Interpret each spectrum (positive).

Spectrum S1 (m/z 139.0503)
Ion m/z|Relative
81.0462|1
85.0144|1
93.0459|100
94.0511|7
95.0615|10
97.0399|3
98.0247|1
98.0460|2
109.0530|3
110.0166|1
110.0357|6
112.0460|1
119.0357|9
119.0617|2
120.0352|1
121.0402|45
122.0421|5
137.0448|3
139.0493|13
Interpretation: Neutral formula C6H6N2O2 ([M+H]+); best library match Urocanic acid, SMILES O=C(O)C=Cc1c[nH]cn1. Eluted at 0.3 min.
Annotated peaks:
- 121.0402: C6H5N2O+ (loss of H2O)
- 97.0399: C4H5N2O+ (loss of C2H2O)

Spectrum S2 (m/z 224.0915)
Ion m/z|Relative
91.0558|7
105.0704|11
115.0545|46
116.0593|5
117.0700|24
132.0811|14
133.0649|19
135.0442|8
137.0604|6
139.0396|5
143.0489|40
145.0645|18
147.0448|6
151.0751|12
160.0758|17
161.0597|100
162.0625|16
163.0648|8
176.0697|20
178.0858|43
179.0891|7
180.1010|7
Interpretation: C11H14NO4+; most likely C11H13NO4 as [M+H]+. No structure assigned. Eluted at 0.3 min.
Structure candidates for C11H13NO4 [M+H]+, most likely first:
- 33% CC1(C(=O)O)NCCc2cc(O)c(O)cc21
- 17% CC1NC(C(=O)O)Cc2cc(O)c(O)cc21
- 50% other
Annotated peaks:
- 178.0858: C10H12NO2+ (loss of CH2O2)
- 176.0697: C10H10NO2+ (loss of CH4O2)
- 161.0597: C10H9O2+ (loss of CH5NO2)
- 160.0758: C10H10NO+ (loss of CH2O2 + H2O)
- 151.0751: C9H11O2+ (loss of C2H3NO2)
- 147.0448: C9H7O2+ (loss of C2H7NO2)
- 145.0645: C10H9O+ (loss of CH5NO3)
- 143.0489: C10H7O+ (loss of CH7NO3)
- 139.0396: C7H7O3+ (loss of C4H7NO)
- 137.0604: C8H9O2+ (loss of C3H5NO2)
- 135.0442: C8H7O2+ (loss of C3H7NO2)
- 133.0649: C9H9O+ (loss of C2H5NO3)
- 132.0811: C9H10N+ (loss of C2H4O4)
- 117.0700: C9H9+
- 115.0545: C9H7+
- 105.0704: C8H9+

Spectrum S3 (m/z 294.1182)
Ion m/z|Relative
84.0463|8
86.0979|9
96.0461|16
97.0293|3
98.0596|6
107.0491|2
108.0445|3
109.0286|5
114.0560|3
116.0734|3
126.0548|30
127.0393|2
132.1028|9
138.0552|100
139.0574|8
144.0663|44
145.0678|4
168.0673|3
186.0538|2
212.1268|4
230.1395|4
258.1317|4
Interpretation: C11H20NO8+; most likely C11H19NO8 as [M+H]+. No structure assigned. Eluted at 0.4 min.
Structure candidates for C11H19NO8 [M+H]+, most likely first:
- 49% N-Acetylmuramic Acid, CC(=O)NC1C(O)OC(CO)C(O)C1OC(C)C(=O)O
- 51% other
Annotated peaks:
- 144.0663: C6H10NO3+
- 138.0552: C7H8NO2+
- 132.1028: C6H14NO2+
- 126.0548: C6H8NO2+
- 109.0286: C6H5O2+
- 98.0596: C5H8NO+

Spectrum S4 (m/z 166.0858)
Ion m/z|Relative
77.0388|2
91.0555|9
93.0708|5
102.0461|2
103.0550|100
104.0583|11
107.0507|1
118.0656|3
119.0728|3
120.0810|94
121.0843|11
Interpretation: The ion is C9H12NO2+. Possibly formed in the source. Eluted at 0.4 min.
Annotated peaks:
- 120.0810: C8H10N+ (loss of CH2O2)
- 103.0550: C8H7+ (loss of CH5NO2)
- 93.0708: C7H9+ (loss of C2H3NO2)

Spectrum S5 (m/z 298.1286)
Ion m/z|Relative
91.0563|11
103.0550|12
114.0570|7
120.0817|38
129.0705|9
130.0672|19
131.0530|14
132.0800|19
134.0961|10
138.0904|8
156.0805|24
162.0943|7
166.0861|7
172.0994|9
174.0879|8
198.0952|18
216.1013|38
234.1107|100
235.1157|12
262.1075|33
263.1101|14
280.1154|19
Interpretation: The ion is C14H20NO6+. Another ion of the same compound would help confirm this. Eluted at 0.6 min.
Annotated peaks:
- 262.1075: C14H16NO4+ (loss of 2 H2O)
- 216.1013: C13H14NO2+ (loss of CH6O4)
- 166.0861: C9H12NO2+
- 156.0805: C11H10N+
- 138.0904: C8H12NO+
- 134.0961: C9H12N+
- 132.0800: C9H10N+
- 129.0705: C10H9+
- 120.0817: C8H10N+
- 103.0550: C8H7+

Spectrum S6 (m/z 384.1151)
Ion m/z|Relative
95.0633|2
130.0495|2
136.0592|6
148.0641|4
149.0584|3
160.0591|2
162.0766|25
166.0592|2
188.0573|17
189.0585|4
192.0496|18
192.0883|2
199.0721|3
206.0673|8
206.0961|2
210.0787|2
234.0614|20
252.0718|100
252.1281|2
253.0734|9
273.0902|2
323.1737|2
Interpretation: C14H17N5O8, [M+H]+: S-N6-succinyladenosine or an isomer (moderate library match). C(=O)(O)CC(Nc1ncnc2c1ncn2C1OC(CO)C(O)C1O)C(=O)O. Eluted at 0.6 min.
Annotated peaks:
- 252.0718: C8H14NO8+
- 206.0673: C8H8N5O2+
- 192.0496: C6H10NO6+
- 188.0573: C8H6N5O+

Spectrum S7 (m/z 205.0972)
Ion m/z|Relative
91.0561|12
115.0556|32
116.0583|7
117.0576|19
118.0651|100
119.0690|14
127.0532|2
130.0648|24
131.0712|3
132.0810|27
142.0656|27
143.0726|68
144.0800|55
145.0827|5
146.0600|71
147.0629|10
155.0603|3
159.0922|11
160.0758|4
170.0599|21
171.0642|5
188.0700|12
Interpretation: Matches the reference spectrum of Tryptophan. Formula C11H12N2O2, ion [M+H]+, structure NC(Cc1c[nH]c2ccccc12)C(=O)O. Eluted at 0.8 min.
Annotated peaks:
- 188.0700: C11H10NO2+ (loss of NH3)
- 170.0599: C11H8NO+ (loss of H2O + NH3)
- 159.0922: C10H11N2+ tryptophan immonium
- 146.0600: C9H8NO+ (loss of C2H5NO)
- 144.0800: C10H10N+ (loss of CH3NO2)
- 143.0726: C10H9N+•
- 142.0656: C10H8N+ (loss of CH5NO2)
- 132.0810: C9H10N+ (loss of C2H3NO2)
- 130.0648: C9H8N+ indolylmethyl (quinolinium)
- 118.0651: C8H8N+ (loss of C3H5NO2)
- 117.0576: C8H7N+•

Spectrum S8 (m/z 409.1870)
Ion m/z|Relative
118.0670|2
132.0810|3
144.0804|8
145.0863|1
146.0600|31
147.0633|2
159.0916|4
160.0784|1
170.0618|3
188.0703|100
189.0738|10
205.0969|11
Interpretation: The ion is C22H25N4O4+. Eluted at 0.8 min.
Structure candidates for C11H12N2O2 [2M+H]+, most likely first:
- 30% Tryptophan, NC(Cc1c[nH]c2ccccc12)C(=O)O
- 70% other
Annotated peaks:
- 205.0969: C11H13N2O2+
- 188.0703: C11H10NO2+
- 159.0916: C10H11N2+
- 146.0600: C9H8NO+
- 144.0804: C10H10N+

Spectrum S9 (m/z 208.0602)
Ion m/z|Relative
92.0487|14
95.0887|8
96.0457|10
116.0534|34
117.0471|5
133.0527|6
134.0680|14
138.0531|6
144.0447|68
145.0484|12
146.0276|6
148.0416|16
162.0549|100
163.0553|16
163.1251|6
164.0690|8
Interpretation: The ion is C10H10NO4+. Another ion of the same compound would help confirm this. Eluted at 1.3 min.
Annotated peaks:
- 162.0549: C9H8NO2+ (loss of CH2O2)
- 144.0447: C9H6NO+ (loss of CH2O2 + H2O)
- 92.0487: C6H6N+

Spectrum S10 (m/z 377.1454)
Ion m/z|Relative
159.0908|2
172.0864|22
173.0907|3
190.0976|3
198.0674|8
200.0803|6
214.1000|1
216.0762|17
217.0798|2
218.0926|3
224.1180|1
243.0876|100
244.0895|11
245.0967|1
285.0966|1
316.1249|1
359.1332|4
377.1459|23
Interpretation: [M+H]+ of Riboflavin (C17H20N4O6); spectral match. Oc1nc(=O)nc2n(CC(O)C(O)C(O)CO)c3cc(C)c(C)cc3nc1-2. Eluted at 2.8 min.
Annotated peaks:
- 377.1459: precursor
- 243.0876: C12H11N4O2+
- 218.0926: C11H12N3O2+
- 216.0762: C11H10N3O2+
- 190.0976: C10H12N3O+
- 172.0864: C10H10N3+

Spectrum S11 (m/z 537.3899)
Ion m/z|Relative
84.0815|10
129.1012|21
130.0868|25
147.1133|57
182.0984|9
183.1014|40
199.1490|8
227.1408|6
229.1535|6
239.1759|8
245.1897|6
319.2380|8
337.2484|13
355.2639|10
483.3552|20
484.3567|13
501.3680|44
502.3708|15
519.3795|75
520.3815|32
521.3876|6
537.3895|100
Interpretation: C30H53N2O6+; most likely C30H52N2O6 as [M+H]+. No structure assigned. Eluted at 3.9 min.
Annotated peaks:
- 519.3795: C30H51N2O5+ (loss of H2O)
- 501.3680: C30H49N2O4+ (loss of 2 H2O)
- 483.3552: C27H49NO6+•
- 337.2484: C19H33N2O3+
- 319.2380: C19H31N2O2+
- 245.1897: C17H25O+
- 239.1759: C13H23N2O2+
- 199.1490: C15H19+
- 183.1014: C10H15O3+
- 147.1133: C6H15N2O2+
- 130.0868: C6H12NO2+
- 84.0815: C5H10N+

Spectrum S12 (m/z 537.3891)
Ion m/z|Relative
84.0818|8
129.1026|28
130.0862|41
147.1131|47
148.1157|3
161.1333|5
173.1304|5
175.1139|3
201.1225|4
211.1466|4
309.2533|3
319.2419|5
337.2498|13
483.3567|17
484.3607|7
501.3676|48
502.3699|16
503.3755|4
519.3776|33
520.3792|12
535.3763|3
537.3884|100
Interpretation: C30H53N2O6+; most likely C30H52N2O6 as [M+H]+. No structure assigned. Eluted at 3.9 min.
Annotated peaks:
- 537.3884: precursor
- 519.3776: C30H51N2O5+ (loss of H2O)
- 501.3676: C30H49N2O4+ (loss of 2 H2O)
- 483.3567: C30H47N2O3+ (loss of 3 H2O)
- 337.2498: C19H33N2O3+
- 309.2533: C18H33N2O2+
- 201.1225: C9H17N2O3+
- 161.1333: C12H17+
- 147.1131: C6H15N2O2+
- 130.0862: C6H12NO2+
- 129.1026: C6H13N2O+

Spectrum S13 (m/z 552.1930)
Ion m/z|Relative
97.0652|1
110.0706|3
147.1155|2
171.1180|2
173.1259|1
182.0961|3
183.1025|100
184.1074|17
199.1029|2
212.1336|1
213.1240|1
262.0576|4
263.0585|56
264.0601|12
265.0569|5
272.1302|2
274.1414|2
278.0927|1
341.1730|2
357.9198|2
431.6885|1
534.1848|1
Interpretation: Formula C22H24F3N9O5 ([M+H]+), rings plus double bonds: 14. No structure assigned. Eluted at 4.2 min.

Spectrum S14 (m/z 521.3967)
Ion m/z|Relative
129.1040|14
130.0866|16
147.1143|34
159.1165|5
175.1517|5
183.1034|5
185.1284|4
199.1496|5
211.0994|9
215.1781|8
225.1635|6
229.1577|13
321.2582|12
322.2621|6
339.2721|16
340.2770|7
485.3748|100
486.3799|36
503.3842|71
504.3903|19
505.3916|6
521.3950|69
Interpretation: Lys-DCA, CC(CCC(=O)NC(CCCCN)C(=O)O)C1CCC2C3CCC4CC(O)CCC4(C)C3CC(O)C12C or a close isomer (C30H52N2O5, [M+H]+). Eluted at 4.8 min.
Structure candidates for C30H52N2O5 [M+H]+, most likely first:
- 15% Lys-DCA, CC(CCC(=O)NC(CCCCN)C(=O)O)C1CCC2C3CCC4CC(O)CCC4(C)C3CC(O)C12C
- 3% CC(CCC(=O)NCCCCC(N)C(=O)O)C1CCC2C3CCC4CC(O)CCC4(C)C3CC(O)C12C
- 82% other
Annotated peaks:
- 521.3950: precursor
- 503.3842: C30H51N2O4+ (loss of H2O)
- 485.3748: C30H49N2O3+ (loss of 2 H2O)
- 225.1635: C17H21+
- 185.1284: C9H17N2O2+
- 159.1165: C12H15+
- 130.0866: C6H12NO2+

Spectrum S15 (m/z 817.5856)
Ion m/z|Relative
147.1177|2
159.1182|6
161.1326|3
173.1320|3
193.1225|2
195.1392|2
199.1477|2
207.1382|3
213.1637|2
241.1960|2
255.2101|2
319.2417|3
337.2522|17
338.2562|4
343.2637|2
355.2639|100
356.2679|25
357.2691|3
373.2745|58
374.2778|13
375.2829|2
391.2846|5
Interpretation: The ion is C48H81O10+. Class: Steroids and steroid derivatives. Eluted at 4.8 min.
Structure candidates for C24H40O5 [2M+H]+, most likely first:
- 30% cholic acid, CC(CCC(=O)O)C1CCC2C3C(O)CC4CC(O)CCC4(C)C3CC(O)C12C
- 70% other
Annotated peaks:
- 391.2846: C24H39O4+
- 373.2745: C24H37O3+
- 355.2639: C24H35O2+
- 337.2522: C24H33O+

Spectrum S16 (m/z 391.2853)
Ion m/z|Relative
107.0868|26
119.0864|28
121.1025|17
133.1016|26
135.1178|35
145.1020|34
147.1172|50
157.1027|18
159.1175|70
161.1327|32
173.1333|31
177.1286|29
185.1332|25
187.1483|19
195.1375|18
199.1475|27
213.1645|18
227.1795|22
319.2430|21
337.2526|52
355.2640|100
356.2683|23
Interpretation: C24H39O4+; most likely C24H38O4 as [M+H]+. No structure assigned. Eluted at 4.8 min.
Structure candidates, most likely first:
- 16% CC(CCC(=O)O)C1CCC2C3CC(=O)C4CC(O)CCC4(C)C3CCC12C as [M+H]+
- 6% 3beta,7beta-Dihydroxychol-5-en-24-oic Acid, CC(CCC(=O)O)C1CCC2C3C(O)C=C4CC(O)CCC4(C)C3CCC12C as [M+H]+
- 4% Muricholic acid, CC(CCC(=O)O)C1CCC2C3C(O)C(O)C4CC(O)CCC4(C)C3CCC12C as [M+H-H2O]+
- 4% 12alpha-hydroxy-3-oxo-5beta-cholan-24-oate, CC(CCC(=O)O)C1CCC2C3CCC4CC(=O)CCC4(C)C3CC(O)C12C as [M+H]+
- 70% other
Annotated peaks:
- 355.2640: C24H35O2+ (loss of 2 H2O)
- 337.2526: C24H33O+ (loss of 3 H2O)
- 319.2430: C24H31+ (loss of H8O4)
- 227.1795: C17H23+
- 213.1645: C16H21+
- 199.1475: C15H19+
- 195.1375: C12H19O2+
- 187.1483: C14H19+
- 185.1332: C14H17+
- 173.1333: C13H17+
- 161.1327: C12H17+
- 159.1175: C12H15+
- 147.1172: C11H15+
- 145.1020: C11H13+
- 135.1178: C10H15+
- 133.1016: C10H13+
- 119.0864: C9H11+

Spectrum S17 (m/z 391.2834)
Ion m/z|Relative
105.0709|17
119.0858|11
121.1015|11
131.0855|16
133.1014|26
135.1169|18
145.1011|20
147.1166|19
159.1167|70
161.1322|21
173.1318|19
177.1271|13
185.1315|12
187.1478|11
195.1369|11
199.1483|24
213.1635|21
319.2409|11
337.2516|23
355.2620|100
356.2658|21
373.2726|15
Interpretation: The ion is C24H39O4+. Eluted at 5.0 min.
Annotated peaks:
- 373.2726: C24H37O3+ (loss of H2O)
- 355.2620: C24H35O2+ (loss of 2 H2O)
- 337.2516: C24H33O+ (loss of 3 H2O)
- 213.1635: C16H21+
- 199.1483: C15H19+
- 187.1478: C14H19+
- 177.1271: C12H17O+
- 173.1318: C13H17+
- 161.1322: C12H17+
- 159.1167: C12H15+
- 147.1166: C11H15+
- 145.1011: C11H13+
- 135.1169: C10H15+
- 133.1014: C10H13+
- 131.0855: C10H11+
- 121.1015: C9H13+
- 119.0858: C9H11+
- 105.0709: C8H9+

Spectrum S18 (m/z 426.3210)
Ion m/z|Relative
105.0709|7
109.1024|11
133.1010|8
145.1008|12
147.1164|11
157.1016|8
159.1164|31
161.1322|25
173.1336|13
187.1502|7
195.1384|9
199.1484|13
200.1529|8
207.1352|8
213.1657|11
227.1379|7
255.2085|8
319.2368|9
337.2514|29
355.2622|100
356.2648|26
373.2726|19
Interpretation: Tentative: cholic acid (C24H40O5, [M+NH4]+), CC(CCC(=O)O)C1CCC2C3C(O)CC4CC(O)CCC4(C)C3CC(O)C12C, or a close isomer. Eluted at 5.0 min.
Annotated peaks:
- 355.2622: C24H35O2+ (loss of H9NO3)
- 199.1484: C15H19+
- 173.1336: C13H17+
- 161.1322: C12H17+
- 159.1164: C12H15+
- 157.1016: C12H13+
- 147.1164: C11H15+
- 145.1008: C11H13+
- 133.1010: C10H13+
- 105.0709: C8H9+

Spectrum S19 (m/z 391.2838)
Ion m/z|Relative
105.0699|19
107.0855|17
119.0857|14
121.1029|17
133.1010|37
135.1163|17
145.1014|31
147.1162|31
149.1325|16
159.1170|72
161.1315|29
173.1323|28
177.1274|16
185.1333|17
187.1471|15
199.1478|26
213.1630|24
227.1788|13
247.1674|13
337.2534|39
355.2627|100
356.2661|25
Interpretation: The ion is C24H39O4+. Eluted at 5.0 min.
Annotated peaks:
- 355.2627: C24H35O2+ (loss of 2 H2O)
- 337.2534: C24H33O+ (loss of 3 H2O)
- 227.1788: C17H23+
- 213.1630: C16H21+
- 199.1478: C15H19+
- 185.1333: C14H17+
- 177.1274: C12H17O+
- 173.1323: C13H17+
- 159.1170: C12H15+
- 149.1325: C11H17+
- 147.1162: C11H15+
- 145.1014: C11H13+
- 135.1163: C10H15+
- 133.1010: C10H13+
- 119.0857: C9H11+
- 107.0855: C8H11+
- 105.0699: C8H9+

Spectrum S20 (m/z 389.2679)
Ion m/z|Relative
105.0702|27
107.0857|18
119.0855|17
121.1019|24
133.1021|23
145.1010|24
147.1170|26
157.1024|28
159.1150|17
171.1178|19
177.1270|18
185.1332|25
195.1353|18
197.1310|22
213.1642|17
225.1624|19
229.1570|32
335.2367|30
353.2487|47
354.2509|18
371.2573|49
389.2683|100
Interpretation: The ion is C24H37O4+. Eluted at 5.2 min.
Annotated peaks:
- 389.2683: precursor
- 371.2573: C24H35O3+ (loss of H2O)
- 353.2487: C24H33O2+ (loss of 2 H2O)
- 335.2367: C24H31O+ (loss of 3 H2O)
- 213.1642: C16H21+
- 185.1332: C14H17+
- 177.1270: C12H17O+
- 171.1178: C13H15+
- 147.1170: C11H15+
- 145.1010: C11H13+
- 133.1021: C10H13+
- 121.1019: C9H13+
- 119.0855: C9H11+
- 107.0857: C8H11+
- 105.0702: C8H9+

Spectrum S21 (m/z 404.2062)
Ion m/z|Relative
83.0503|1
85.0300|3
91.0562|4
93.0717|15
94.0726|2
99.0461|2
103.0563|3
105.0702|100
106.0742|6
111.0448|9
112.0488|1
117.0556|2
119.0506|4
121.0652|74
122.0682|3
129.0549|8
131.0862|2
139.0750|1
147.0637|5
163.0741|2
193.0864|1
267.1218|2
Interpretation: C22H30NO6+; most likely C22H26O6 as [M+NH4]+. No structure assigned. Eluted at 5.3 min.
Structure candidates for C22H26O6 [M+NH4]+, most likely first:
- 47% Cc1ccc(C2OC3COC(c4ccc(C)cc4)OC3C(C(O)CO)O2)cc1
- 9% Cc1ccc(C2OCC(C(O)C(O)C3COC(c4ccc(C)cc4)O3)O2)cc1
- 4% Cc1ccccc1C1OC2COC(c3ccccc3C)OC2C(C(O)CO)O1
- 3% Cc1ccc(C2OCC(C3OC(c4ccc(C)cc4)OC3C(O)CO)O2)cc1
- 37% other
Annotated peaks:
- 129.0549: C6H9O3+
- 121.0652: C8H9O+
- 111.0448: C6H7O2+
- 105.0702: C8H9+

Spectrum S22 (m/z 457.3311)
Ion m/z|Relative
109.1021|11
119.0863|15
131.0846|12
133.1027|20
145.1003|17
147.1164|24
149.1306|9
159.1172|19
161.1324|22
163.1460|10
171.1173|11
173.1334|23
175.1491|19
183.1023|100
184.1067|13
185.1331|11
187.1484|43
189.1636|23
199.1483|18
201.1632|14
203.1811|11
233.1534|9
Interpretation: The ion is C29H45O4+. Eluted at 5.4 min.
Structure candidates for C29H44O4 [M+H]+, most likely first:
- 18% 30-Norhederagenin, C=C1CCC2(C(=O)O)CCC3(C)C(=CCC4C5(C)CCC(O)C(C)(CO)C5CCC43C)C2C1
- 82% other
Annotated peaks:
- 233.1534: C15H21O2+
- 201.1632: C15H21+
- 199.1483: C15H19+
- 189.1636: C14H21+
- 187.1484: C14H19+
- 185.1331: C14H17+
- 183.1023: C10H15O3+
- 175.1491: C13H19+
- 173.1334: C13H17+
- 171.1173: C13H15+
- 161.1324: C12H17+
- 159.1172: C12H15+
- 147.1164: C11H15+
- 145.1003: C11H13+
- 119.0863: C9H11+
- 109.1021: C8H13+

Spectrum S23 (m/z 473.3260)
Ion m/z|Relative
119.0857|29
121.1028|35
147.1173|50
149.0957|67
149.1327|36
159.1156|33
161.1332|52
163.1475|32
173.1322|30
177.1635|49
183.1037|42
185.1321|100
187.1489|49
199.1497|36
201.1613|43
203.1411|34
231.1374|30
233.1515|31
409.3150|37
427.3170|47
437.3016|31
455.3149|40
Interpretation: The ion is C29H45O5+. Eluted at 5.6 min.
Annotated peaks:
- 455.3149: C29H43O4+ (loss of H2O)
- 231.1374: C15H19O2+
- 187.1489: C14H19+
- 185.1321: C14H17+
- 177.1635: C13H21+
- 173.1322: C13H17+
- 163.1475: C12H19+
- 161.1332: C12H17+
- 149.1327: C11H17+
- 149.0957: C10H13O+
- 147.1173: C11H15+
- 119.0857: C9H11+

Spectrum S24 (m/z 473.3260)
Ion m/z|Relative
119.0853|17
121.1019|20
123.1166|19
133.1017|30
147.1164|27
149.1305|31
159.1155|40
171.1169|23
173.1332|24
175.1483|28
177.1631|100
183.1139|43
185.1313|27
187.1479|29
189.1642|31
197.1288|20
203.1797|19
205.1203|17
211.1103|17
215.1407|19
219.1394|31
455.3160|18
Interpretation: C29H45O5+; most likely C29H44O5 as [M+H]+. No structure assigned. Eluted at 5.6 min.
Annotated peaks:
- 455.3160: C29H43O4+ (loss of H2O)
- 203.1797: C15H23+
- 189.1642: C14H21+
- 187.1479: C14H19+
- 177.1631: C13H21+
- 175.1483: C13H19+
- 173.1332: C13H17+
- 171.1169: C13H15+
- 147.1164: C11H15+
- 133.1017: C10H13+
- 123.1166: C9H15+
- 121.1019: C9H13+
- 119.0853: C9H11+

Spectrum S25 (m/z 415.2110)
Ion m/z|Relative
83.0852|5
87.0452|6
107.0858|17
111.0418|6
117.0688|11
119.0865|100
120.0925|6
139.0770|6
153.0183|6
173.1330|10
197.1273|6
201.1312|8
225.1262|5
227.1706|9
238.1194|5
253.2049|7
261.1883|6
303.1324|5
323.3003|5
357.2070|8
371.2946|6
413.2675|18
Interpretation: The ion is C24H31O6+. Eluted at 5.8 min.
Annotated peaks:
- 357.2070: C22H29O4+ (loss of C2H2O2)
- 173.1330: C13H17+
- 153.0183: C7H5O4+
- 119.0865: C9H11+
- 107.0858: C8H11+
- 83.0852: C6H11+

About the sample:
Source: Mus musculus
Acquired on: impact
Material: caecum tissue
Health: healthy
Extract: methanol-water (1:1)
Method: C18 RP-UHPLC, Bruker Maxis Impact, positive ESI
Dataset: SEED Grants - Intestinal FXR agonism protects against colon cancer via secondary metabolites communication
Keywords: SEED Grants, Mouse, GNPS, Metabolomics
